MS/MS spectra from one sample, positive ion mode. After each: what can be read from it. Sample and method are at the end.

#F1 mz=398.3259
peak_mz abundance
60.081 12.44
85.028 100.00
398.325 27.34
Ion formula C23H44NO4+; adduct and structure open. Likely class: Fatty Acyls. Eluted at 6.1 min.
Fragment ions: 60.081 = C3H10N+; 85.028 = C4H5O2+; 398.325 = C23H44NO4+ precursor

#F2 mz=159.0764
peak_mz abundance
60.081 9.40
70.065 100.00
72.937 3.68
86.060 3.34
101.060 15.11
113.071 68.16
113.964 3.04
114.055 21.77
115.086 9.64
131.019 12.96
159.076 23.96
Ion formula C6H11N2O3+; adduct and structure open. Likely class: Carboxylic acids and derivatives. Eluted at 0.3 min.
Fragment ions: 60.081 = C3H10N+; 70.065 = C4H8N+; 101.060 = C5H9O2+; 113.071 = C5H9N2O+; 114.055 = C5H8NO2+; 115.086 = C5H11N2O+; 159.076 = C6H11N2O3+ precursor

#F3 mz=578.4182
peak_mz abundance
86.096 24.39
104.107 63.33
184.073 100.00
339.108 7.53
Lipid LPC 22:1 (C30H60NO7P, [M+H]+); chains and positions are not fixed. Eluted at 7.6 min.
Fragment ions: 86.096 = C5H12N+; 104.107 = C5H14NO+; 184.073 = C5H15NO4P+

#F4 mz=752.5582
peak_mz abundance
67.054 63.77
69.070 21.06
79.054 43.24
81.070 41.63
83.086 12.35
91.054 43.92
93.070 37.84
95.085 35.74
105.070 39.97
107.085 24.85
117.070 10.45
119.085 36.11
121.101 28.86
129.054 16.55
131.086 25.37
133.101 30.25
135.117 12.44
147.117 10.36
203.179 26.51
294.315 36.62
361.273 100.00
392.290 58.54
C43H78NO7P, [M+H]+: PE O-38:5 or an isomer (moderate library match). Eluted at 8.9 min.
Fragment ions: 91.054 = C7H7+; 93.070 = C7H9+; 95.085 = C7H11+; 105.070 = C8H9+; 107.085 = C8H11+; 117.070 = C9H9+; 119.085 = C9H11+; 121.101 = C9H13+; 129.054 = C6H9O3+; 131.086 = C10H11+; 133.101 = C10H13+; 135.117 = C10H15+; 147.117 = C11H15+; 203.179 = C15H23+; 294.315 = C20H40N+; 361.273 = C23H37O3+; 392.290 = C24H40O4+•

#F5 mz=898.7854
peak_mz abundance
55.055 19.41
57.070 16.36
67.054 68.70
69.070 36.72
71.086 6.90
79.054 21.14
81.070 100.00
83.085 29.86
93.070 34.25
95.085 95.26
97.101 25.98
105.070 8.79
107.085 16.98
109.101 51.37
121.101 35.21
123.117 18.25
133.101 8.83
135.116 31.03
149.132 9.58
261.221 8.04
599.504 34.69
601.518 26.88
Lipid: TG 54:5 (C57H100O6, [M+NH4]+). Eluted at 9.4 min.
Fragment ions: 55.055 = C4H7+; 57.070 = C4H9+; 67.054 = C5H7+; 69.070 = C5H9+; 71.086 = C5H11+; 79.054 = C6H7+; 81.070 = C6H9+; 83.085 = C6H11+; 93.070 = C7H9+; 95.085 = C7H11+; 97.101 = C7H13+; 105.070 = C8H9+; 107.085 = C8H11+; 109.101 = C8H13+; 121.101 = C9H13+; 123.117 = C9H15+; 133.101 = C10H13+; 135.116 = C10H15+; 149.132 = C11H17+; 261.221 = C18H29O+; 599.504 = C39H67O4+; 601.518 = C39H69O4+

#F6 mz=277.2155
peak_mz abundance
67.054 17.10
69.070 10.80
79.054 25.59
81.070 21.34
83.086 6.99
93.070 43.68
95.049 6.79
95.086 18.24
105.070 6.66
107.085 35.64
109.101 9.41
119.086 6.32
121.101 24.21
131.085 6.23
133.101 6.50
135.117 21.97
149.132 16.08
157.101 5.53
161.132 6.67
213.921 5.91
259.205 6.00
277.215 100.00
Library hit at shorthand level: FA 18:3;O | C18H30O3 | [M+H-H2O]+. Belongs to fatty acid. Eluted at 6.1 min.
Fragment ions: 67.054 = C5H7+; 69.070 = C5H9+; 79.054 = C6H7+; 81.070 = C6H9+; 83.086 = C6H11+; 93.070 = C7H9+; 95.049 = C6H7O+; 95.086 = C7H11+; 105.070 = C8H9+; 107.085 = C8H11+; 109.101 = C8H13+; 119.086 = C9H11+; 121.101 = C9H13+; 131.085 = C10H11+; 133.101 = C10H13+; 135.117 = C10H15+; 149.132 = C11H17+; 161.132 = C12H17+; 259.205 = C18H27O+; 277.215 = C18H29O2+ precursor

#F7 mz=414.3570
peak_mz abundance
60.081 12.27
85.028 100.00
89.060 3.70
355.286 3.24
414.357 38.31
Fragments are those of a acylcarnitine. Mass fits CAR 17:0, C24H47NO4, as [M+H]+. Eluted at 6.9 min.
Fragment ions: 60.081 = C3H10N+; 85.028 = C4H5O2+; 414.357 = C24H48NO4+ precursor

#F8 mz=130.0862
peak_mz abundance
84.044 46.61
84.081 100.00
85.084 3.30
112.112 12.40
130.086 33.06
Ion formula C6H12NO2+; adduct and structure open. Eluted at 0.2 min.
Fragment ions: 84.044 = C4H6NO+; 84.081 = C5H10N+; 130.086 = C6H12NO2+ precursor

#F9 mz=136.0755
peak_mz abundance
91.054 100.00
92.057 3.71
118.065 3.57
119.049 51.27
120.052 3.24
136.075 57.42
Ion formula C8H10NO+; adduct and structure open. Possibly formed in the source. Eluted at 0.4 min.
Fragment ions: 91.054 = C7H7+; 119.049 = C8H7O+; 136.075 = C8H10NO+ precursor

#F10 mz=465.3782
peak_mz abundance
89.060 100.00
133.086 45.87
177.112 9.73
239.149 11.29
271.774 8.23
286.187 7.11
C25H53O7+; most likely C25H52O7 as [M+H]+. No structure assigned. Likely class: Organooxygen compounds. Eluted at 7.4 min.
Possible structures for C25H52O7 [M+H]+ (probability): 0.18 CCCCCCCCCCCCCOCCOCCOCCOCCOCCOCCO; 0.09 CCCCCCCCCCCC(C)OCCOCCOCCOCCOCCOCCO (in silico); 0.73 none of these
Fragment ions: 239.149 = C10H23O6+

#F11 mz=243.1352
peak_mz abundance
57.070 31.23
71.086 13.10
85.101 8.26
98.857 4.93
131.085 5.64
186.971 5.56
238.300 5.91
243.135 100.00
Ion formula C14H20NaO2+; adduct and structure open. Another ion of the same compound would help confirm this. Eluted at 6.1 min.
Fragment ions: 57.070 = C4H9+; 71.086 = C5H11+; 85.101 = C6H13+; 131.085 = C10H11+; 243.135 = C14H20NaO2+ precursor

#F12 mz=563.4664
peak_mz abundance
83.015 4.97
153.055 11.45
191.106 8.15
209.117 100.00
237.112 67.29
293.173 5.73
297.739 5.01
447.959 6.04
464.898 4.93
C35H63O5+; most likely C35H62O5 as [M+H]+. No structure assigned. Eluted at 10.3 min.
Fragment ions: 153.055 = C8H9O3+; 191.106 = C12H15O2+; 209.117 = C12H17O3+; 237.112 = C13H17O4+

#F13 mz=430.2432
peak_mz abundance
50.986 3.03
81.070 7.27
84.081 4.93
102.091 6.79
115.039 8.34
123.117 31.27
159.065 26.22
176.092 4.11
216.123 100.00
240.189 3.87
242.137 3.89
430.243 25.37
Ion formula C21H36NO8+; adduct and structure open. Likely class: Carboxylic acids and derivatives. Eluted at 3.1 min.
Fragment ions: 81.070 = C6H9+; 84.081 = C5H10N+; 102.091 = C5H12NO+; 115.039 = C5H7O3+; 123.117 = C9H15+; 159.065 = C7H11O4+; 176.092 = C7H14NO4+; 216.123 = C10H18NO4+; 430.243 = C21H36NO8+ precursor

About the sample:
Source: Mus musculus
Instrument: Q Exactive
Method: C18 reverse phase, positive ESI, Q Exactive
Material: vagina
Extract: methanol-water (1:1)
Sex: female
Dataset: ABX 3D Mouse Plates 17-21
Keywords: Antibiotics, mouse models
Accession: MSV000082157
